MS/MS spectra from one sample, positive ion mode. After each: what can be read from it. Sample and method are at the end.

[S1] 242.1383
178.0864/42 [C10H12NO2+ (C2H8O2 lost)], 167.0705/100 [C9H11O3+ (C3H9NO lost)], 139.0758/16 [C8H11O2+], 135.0693/5, 135.0436/5, 124.0515/9, 123.0438/11 [C7H7O2+], 122.0359/5, 121.0673/5, 107.0496/11 [C7H7O+], 79.0549/7 [C6H7+], 78.0473/7, 77.0392/8 [C6H5+], 44.0533/6
Call: Ion C12H20NO4+, likely [M+H]+ of C12H19NO4; structure open. Estimated probability 0.96. RT 126 s.

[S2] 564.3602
547.3383/100 [C24H51O13+ (NH3 lost)], 459.3058/6, 397.2727/5, 397.2643/13, 221.1375/5 [C10H21O5+], 177.1146/24, 133.0854/46 [C6H13O3+], 89.0609/62 [C4H9O2+], 87.0443/10 [C4H7O2+], 46.0691/12, 45.0365/15
Call: The ion is best explained as C24H54NO13+. RT 151 s.

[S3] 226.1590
226.1609/18 [C16H20N+ precursor], 210.0280/2, 208.0641/2, 193.9956/4, 181.1015/11 [C14H13+ (C2H7N lost)], 180.0649/1, 166.0767/5, 165.0705/2, 134.0968/11 [C9H12N+ (C7H8 lost)], 91.0548/100 [C7H7+], 65.0398/5 [C5H5+], 58.0650/1
Call: Composition C16H20N+; not identified further. Likely class: Benzene and substituted derivatives. Estimated probability 1.00. RT 156 s.

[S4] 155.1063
109.1015/13 [C8H13+ (CH2O2 lost)], 91.0538/22 [C7H7+ (C2H8O2 lost)], 84.9613/6, 81.0683/23, 79.0562/13, 77.0397/9 [C6H5+ (C3H10O2 lost)], 67.9373/7, 67.0553/100 [C5H7+ (C4H8O2 lost)], 65.0393/14 [C5H5+ (C4H10O2 lost)], 57.0356/8, 55.9390/9, 55.0564/43, 43.0585/5, 41.0420/18
Call: Ion C9H15O2+, likely [M+H]+ of C9H14O2; structure open. Estimated probability 0.97. RT 164 s.

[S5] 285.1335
285.1347/15 [C14H21O6+ precursor], 165.0731/17, 147.0687/19, 129.0552/55 [C6H9O3+], 121.0653/43 [C8H9O+], 111.0442/39 [C6H7O2+], 105.0704/17 [C8H9+], 93.0709/63 [C7H9+], 91.0571/24, 85.0290/40 [C4H5O2+], 83.0509/53 [C5H7O+], 81.0345/15 [C5H5O+], 69.0349/100 [C4H5O+], 55.0576/19
Call: Ion C14H21O6+, likely [M+H]+ of C14H20O6; structure open. Estimated probability 0.97. RT 176 s.
Candidates for C14H20O6 [M+H]+, with the chance of each: Cc1ccc(C2OCC(O)C(C(O)C(O)CO)O2)cc1: 0.11; Cc1ccc(C2OC(CO)C(O)C(C(O)CO)O2)cc1: 0.09; OCC(O)C1OCc2ccccc2COC1C(O)CO: 0.06; something else: 0.74

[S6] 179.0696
161.0608/30 [C10H9O2+ (H2O lost)], 147.0440/56 [C9H7O2+ (CH4O lost)], 146.0370/35, 136.0489/16, 119.0485/76 [C8H7O+ (C2H4O2 lost)], 118.0427/31, 107.0498/24 [C7H7O+ (C3H4O2 lost)], 105.0712/23 [C8H9+ (C2H2O3 lost)], 91.0549/100 [C7H7+ (C3H4O3 lost)], 90.0483/12, 89.0383/16 [C7H5+ (C3H6O3 lost)], 79.0556/34 [C6H7+], 77.0400/24 [C6H5+], 65.0408/27
Call: Ion C10H11O3+, likely [M+H]+ of C10H10O3; structure open. Estimated probability 0.91. RT 188 s.
Candidates for C10H10O3 [M+H]+, with the chance of each: Coniferyl aldehyde, COc1cc(C=CC=O)ccc1O: 0.14; 3-(3-hydroxy-4-methoxyphenyl)prop-2-enal, COc1ccc(C=CC=O)cc1O: 0.14; 3-(2-hydroxy-3-methoxyphenyl)prop-2-enal, COc1cccc(C=CC=O)c1O: 0.05; 3-(3-hydroxy-2-methoxyphenyl)prop-2-enal, COc1c(O)cccc1C=CC=O: 0.04; something else: 0.63

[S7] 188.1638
135.1171/35 [C10H15+ (2 H2O + NH3 lost)], 107.0858/45 [C8H11+ (C2H11NO2 lost)], 105.9411/21, 97.0666/26 [C6H9O+ (C4H13NO lost)], 95.0861/21 [C7H11+ (C3H11NO2 lost)], 93.0706/35 [C7H9+ (C3H13NO2 lost)], 83.0852/33 [C6H11+], 81.0723/28, 79.0542/26 [C6H7+], 69.0714/100 [C5H9+], 67.0566/28, 55.0565/31, 44.0154/19, 41.0430/40
Call: Ion C10H22NO2+, likely [M+H]+ of C10H21NO2; structure open. Estimated probability 0.96. RT 206 s.

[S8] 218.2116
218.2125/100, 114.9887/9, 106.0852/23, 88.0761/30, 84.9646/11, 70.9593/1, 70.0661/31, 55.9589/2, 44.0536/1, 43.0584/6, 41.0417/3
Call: Composition C12H28NO2+; not identified further. Estimated probability 1.00. RT 222 s.

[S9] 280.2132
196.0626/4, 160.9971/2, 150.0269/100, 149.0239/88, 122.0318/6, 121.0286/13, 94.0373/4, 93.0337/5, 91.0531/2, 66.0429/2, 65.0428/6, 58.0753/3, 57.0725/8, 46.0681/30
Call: Unknown. RT 248 s.

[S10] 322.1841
304.1636/22, 205.1119/32, 201.1132/27 [C10H17O4+], 187.0955/35 [C9H15O4+], 155.0663/16, 119.0696/49 [C5H11O3+], 115.0742/26 [C6H11O2+], 101.0600/100 [C5H9O2+], 87.0445/15 [C4H7O2+], 84.9659/27, 83.0484/25 [C5H7O+], 73.0650/23 [C4H9O+], 69.0356/68, 59.0512/44
Call: Composition C14H28NO7+; not identified further. Likely class: Carboxylic acids and derivatives. Estimated probability 1.00. RT 249 s.

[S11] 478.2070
478.2054/18 [C24H32NO9+ precursor], 351.1306/31, 337.1006/31, 297.1331/22 [C15H21O6+], 291.1034/78, 281.0488/31, 193.0834/21, 179.0708/43 [C10H11O3+], 163.0753/28 [C10H11O2+], 161.0614/85 [C10H9O2+], 147.0447/20 [C9H7O2+], 137.0607/19 [C8H9O2+], 131.0493/100 [C9H7O+], 103.0555/25 [C8H7+]
Call: Composition C24H32NO9+; not identified further. Estimated probability 0.99. RT 265 s.

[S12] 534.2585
517.2280/100 [C24H37O12+ (NH3 lost)], 199.1022/12, 173.0815/64 [C8H13O4+], 155.0693/34 [C8H11O3+], 127.0780/2, 111.0465/2, 93.0688/8 [C7H9+], 83.0494/6 [C5H7O+]
Call: Ion C24H40NO12+, likely [M+NH4]+ of C24H36O12; structure open. Estimated probability 0.90. RT 285 s.
Candidates for C24H36O12 [M+NH4]+, with the chance of each: O=C1CCCCC(=O)OCCOC(=O)CCCCC(=O)OCCOC(=O)CCCCC(=O)OCCO1 (in silico): 0.22; something else: 0.78

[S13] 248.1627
248.1621/88 [C13H23NNaO2+ precursor], 231.1476/7, 214.1450/10, 213.1278/8, 195.1145/10, 185.1417/15, 185.1304/10, 171.1128/7, 143.0861/7 [C11H11+], 129.0713/11 [C10H9+], 105.0345/100 [C7H5O+], 91.0552/15 [C7H7+], 79.0571/12, 77.0399/35 [C6H5+]
Call: Composition C13H23NNaO2+; not identified further. This ion alone may not settle the call. Estimated probability 0.98. RT 288 s.

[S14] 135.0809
115.0527/6, 107.0491/100 [C7H7O+ (C2H4 lost)], 93.0707/11 [C7H9+ (C2H2O lost)], 79.0548/34 [C6H7+ (C3H4O lost)], 77.0390/75 [C6H5+ (C3H6O lost)], 74.9325/3, 60.9855/3, 51.0238/8 [C4H3+ (C5H8O lost)], 41.0432/15
Call: Composition C9H11O+; not identified further. Estimated probability 1.00. RT 289 s.
Candidates for C9H10O [M+H]+, with the chance of each: anol, CC=Cc1ccc(O)cc1: 0.30; something else: 0.70

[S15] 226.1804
208.1697/65, 181.1573/33, 180.1742/100 [C12H22N+ (CH2O2 lost)], 163.1497/43 [C12H19+ (CH5NO2 lost)], 131.0905/42, 121.1023/67 [C9H13+], 97.1007/39 [C7H13+], 95.0858/75 [C7H11+], 93.0715/52 [C7H9+], 83.0875/57, 81.0710/95 [C6H9+], 79.0556/80 [C6H7+], 69.0703/53 [C5H9+], 55.0571/75
Call: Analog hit: FA 13:1;O2 | [M+H-H2O]+ | delta -0.9840 | +HN -O. Ion formula C13H24NO2+. Treat the relationship as a lead only. RT 293 s.

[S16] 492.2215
415.1771/9 [C23H27O7+ (C2H7NO2 lost)], 383.1466/16 [C22H23O6+], 351.1240/31, 323.1280/30, 291.1020/24, 199.0771/10 [C13H11O2+], 193.0868/100 [C11H13O3+], 179.0706/22 [C10H11O3+], 163.0775/24, 161.0605/56 [C10H9O2+], 133.0657/12 [C9H9O+], 131.0495/18 [C9H7O+], 105.0709/12 [C8H9+], 103.0549/9 [C8H7+]
Call: Ion C25H34NO9+, likely [M+NH4]+ of C25H30O9; structure open. Likely class: Phenols. Estimated probability 0.97. RT 300 s.
Candidates for C25H30O9 [M+NH4]+, with the chance of each: COCC=Cc1ccc(OC(COC(C)=O)C(OC(C)=O)c2ccc(O)c(OC)c2)c(OC)c1 (in silico): 0.09; COc1cc(C(OC)C(COC(C)=O)Oc2ccc(C=CCOC(C)=O)cc2OC)ccc1O (in silico): 0.08; something else: 0.83

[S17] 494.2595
477.2334/31 [C22H37O11+ (NH3 lost)], 459.3098/23, 449.2266/30, 391.1909/21, 305.1563/19, 255.1287/17, 205.1067/15 [C9H17O5+], 173.0816/42 [C8H13O4+], 169.0852/21 [C9H13O3+], 155.0714/100 [C8H11O3+], 101.0604/32 [C5H9O2+], 87.0443/18 [C4H7O2+], 83.0501/50 [C5H7O+], 69.0357/62
Call: Composition C22H40NO11+; not identified further. Likely class: Carboxylic acids and derivatives. Estimated probability 0.99. RT 304 s.

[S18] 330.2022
277.2169/100 [C18H29O2+ (NNaO lost)], 230.1748/36 [C12H24NO3+], 135.1193/25, 133.0668/23, 125.0938/26 [C6H14NaO+], 121.1043/39, 107.0855/21 [C8H11+], 105.0705/27 [C8H9+], 95.0849/55, 93.0723/27, 91.0574/45, 83.0845/27 [C6H11+], 81.0715/47 [C6H9+], 55.0570/25
Call: Composition C18H29NNaO3+; not identified further. This ion alone may not settle the call. Estimated probability 0.90. RT 304 s.

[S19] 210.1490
142.0819/27, 129.0695/7 [C10H9+ (C2H11NO2 lost)], 119.0850/16 [C9H11+ (C3H9NO2 lost)], 105.0713/26 [C8H9+], 103.0562/6, 95.0467/9, 91.0526/53, 83.0864/12 [C6H11+], 81.0333/100 [C5H5O+], 79.0540/19 [C6H7+], 77.0397/16 [C6H5+], 67.0576/25, 55.0580/6, 53.0421/7
Call: Composition C12H20NO2+; not identified further. Estimated probability 1.00. RT 314 s.

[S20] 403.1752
283.1214/4, 265.1087/8 [C14H17O5+], 171.1368/1, 147.0705/3, 137.0590/8 [C8H9O2+], 131.0872/2, 129.0535/3, 119.0500/100 [C8H7O+], 111.0443/13 [C6H7O2+], 91.0537/12 [C7H7+], 65.0398/6 [C5H5+]
Call: Ion C22H27O7+, likely [M+H]+ of C22H26O7; structure open. Likely class: Benzene and substituted derivatives. Estimated probability 0.92. RT 318 s.
Candidates for C22H26O7 [M+H]+, with the chance of each: Cc1ccc(C2OC3COC(c4ccc(CO)cc4)OC3C(C(O)CO)O2)cc1 (in silico): 0.06; Cc1ccc(C2OCC3OC(c4ccc(CO)cc4)OC(C(O)CO)C3O2)cc1 (in silico): 0.04; Cc1ccc(C(=O)OCC(O)C(O)C(O)C2COC(c3ccc(C)cc3)O2)cc1 (in silico): 0.04; something else: 0.86

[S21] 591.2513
409.1408/21, 398.1591/17, 347.1459/12, 338.1600/11, 338.1360/53 [C24H17FN+], 278.1033/79, 277.1441/31, 233.0829/13, 218.0792/83, 158.0489/100, 136.0438/19, 121.0666/11, 105.0718/31 [C5H10FO+], 69.0344/10 [C4H5O+]
Call: Formula only (level 4): C33H35FN2O7, [M+H]+. RT 327 s.

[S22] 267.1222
147.0637/8, 121.0641/96 [C8H9O+], 111.0432/10 [C6H7O2+], 105.0677/16, 99.0445/8 [C5H7O2+], 93.0702/100 [C7H9+], 91.0563/40, 85.0293/22 [C4H5O2+], 83.0502/19 [C5H7O+], 81.0337/8 [C5H5O+], 77.0398/25 [C6H5+], 69.0352/55 [C4H5O+], 57.0348/16 [C3H5O+], 43.0211/13
Call: Composition C14H19O5+; not identified further. Estimated probability 1.00. RT 328 s.
Candidates for C14H20O6 [M+H-H2O]+, with the chance of each: Cc1ccc(C2OC(CO)C(O)C(C(O)CO)O2)cc1: 0.06; Cc1ccc(C2OCC(O)C(C(O)C(O)CO)O2)cc1: 0.06; something else: 0.88

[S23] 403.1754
385.1338/7, 265.1229/6 [C18H17O2+], 265.1068/14 [C14H17O5+], 147.0645/4 [C6H11O4+], 133.0626/4, 129.0533/12, 121.0652/6 [C8H9O+], 119.0491/100 [C8H7O+], 107.0495/11 [C7H7O+], 105.0671/3, 91.0557/7 [C7H7+], 73.0331/6, 69.0348/12 [C4H5O+], 45.0373/5
Call: Ion C22H27O7+, likely [M+H]+ of C22H26O7; structure open. Likely class: Benzene and substituted derivatives. Estimated probability 0.91. RT 340 s.
Candidates for C22H26O7 [M+H]+, with the chance of each: Cc1ccc(C2OC3COC(c4ccc(CO)cc4)OC3C(C(O)CO)O2)cc1 (in silico): 0.06; Cc1ccc(C2OCC3OC(c4ccc(CO)cc4)OC(C(O)CO)C3O2)cc1 (in silico): 0.04; Cc1ccc(C(=O)OCC(O)C(O)C(O)C2COC(c3ccc(C)cc3)O2)cc1 (in silico): 0.04; something else: 0.86

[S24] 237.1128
163.0394/100 [C9H7O3+ (C4H10O lost)], 149.0232/48 [C8H5O3+ (C5H12O lost)], 135.0440/13 [C8H7O2+], 133.0277/13 [C8H5O2+], 121.0355/3, 121.0271/6, 107.0881/3, 105.0689/3, 105.0345/7 [C7H5O+], 93.0361/9, 81.0725/3, 79.0563/5, 77.0402/22 [C6H5+], 65.0395/5 [C5H5+]
Call: Ion C13H17O4+, likely [M+H]+ of C13H16O4; structure open. Likely class: Benzene and substituted derivatives. Estimated probability 1.00. RT 344 s.
Candidates for C13H16O4 [M+H]+, with the chance of each: Butyl methyl phthalate, CCCCOC(=O)c1ccccc1C(=O)OC: 0.34; something else: 0.66

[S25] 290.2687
290.2686/63 [C16H36NO3+ precursor], 272.2585/11 [C16H34NO2+ (H2O lost)], 242.2476/100 [C15H32NO+ (CH4O2 lost)], 228.2319/2, 122.0818/11 [C4H12NO3+], 118.0869/16 [C5H12NO2+], 88.0767/56 [C4H10NO+], 86.0611/2, 74.0616/12 [C3H8NO+], 71.0873/4 [C5H11+], 58.0674/4, 57.0724/7, 56.0521/9, 43.0581/4
Call: Composition C16H36NO3+; not identified further. Likely class: Organonitrogen compounds. Estimated probability 0.99. RT 357 s.

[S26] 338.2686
338.2693/100 [C20H36NO3+ precursor], 321.2472/23, 320.2621/37 [C20H34NO2+ (H2O lost)], 219.1785/19, 147.1174/10 [C11H15+], 141.0868/13, 137.0975/32 [C9H13O+], 119.0872/18 [C9H11+], 109.0615/12, 107.0822/7, 95.0863/9 [C7H11+], 95.0483/12 [C6H7O+], 81.0699/9 [C6H9+], 81.0359/11
Call: Composition C20H36NO3+; not identified further. Estimated probability 1.00. RT 369 s.

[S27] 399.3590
399.3640/27 [C23H47N2O3+ precursor], 335.1992/5, 305.2524/7, 279.1001/2, 239.1218/6, 228.2315/100 [C14H30NO+], 224.0921/2, 210.2153/6, 198.2227/9 [C13H28N+], 172.1350/4, 88.0750/14 [C4H10NO+], 85.1019/4, 74.0596/2, 57.0736/3
Call: Ion C23H47N2O3+, likely [M+H]+ of C23H46N2O3; structure open. Estimated probability 0.93. RT 373 s.

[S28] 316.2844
298.2708/45, 280.2697/51, 263.2350/73, 245.2266/72 [C18H29+ (H9NO3 lost)], 147.1184/42 [C11H15+], 133.1025/48 [C10H13+], 119.0859/47 [C9H11+], 109.1020/75 [C8H13+], 97.1014/44 [C7H13+], 95.0863/94 [C7H11+], 83.0877/43, 81.0708/100 [C6H9+], 69.0717/58, 67.0554/62
Call: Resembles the [M+NH4]+ spectrum of MG 18:2 (m/z 372.3108); the precursor differs by -C3H4O. So [M+NH4]+ of C18H34O3. The scaffold is a hypothesis. RT 383 s.

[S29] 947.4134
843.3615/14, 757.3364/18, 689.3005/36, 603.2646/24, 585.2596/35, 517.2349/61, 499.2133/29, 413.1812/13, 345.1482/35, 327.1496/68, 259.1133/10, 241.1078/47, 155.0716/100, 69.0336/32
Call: Unknown. RT 388 s.

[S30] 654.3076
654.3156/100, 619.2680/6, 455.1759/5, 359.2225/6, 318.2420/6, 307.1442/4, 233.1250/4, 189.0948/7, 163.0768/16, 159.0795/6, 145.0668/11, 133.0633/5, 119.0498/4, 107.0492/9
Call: Unknown. RT 392 s.

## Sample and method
Source given for the study: unidentified soil organisms
MS platform: TripleTOF 5600
Sample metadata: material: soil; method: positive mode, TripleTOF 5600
Dataset: Nitrogen deposition soil samples
Keywords: untargeted soil metabolomics
Repository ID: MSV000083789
